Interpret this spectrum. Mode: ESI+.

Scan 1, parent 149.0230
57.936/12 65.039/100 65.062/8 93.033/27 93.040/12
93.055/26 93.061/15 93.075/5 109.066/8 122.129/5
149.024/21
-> The ion is C8H5O3+. Eluted at 806 s.

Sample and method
Organism or sample type: Bacillus subtilis
MS platform: 6545 Q-TOF LC/MS
Preparation in this study: Culture extracts analysed by LC-MS/MS on an Agilent 6545 Q-TOF.
Strain: NCIB 3610
Project: Bacillus subtilis 3610 TTC induction preliminary results v1
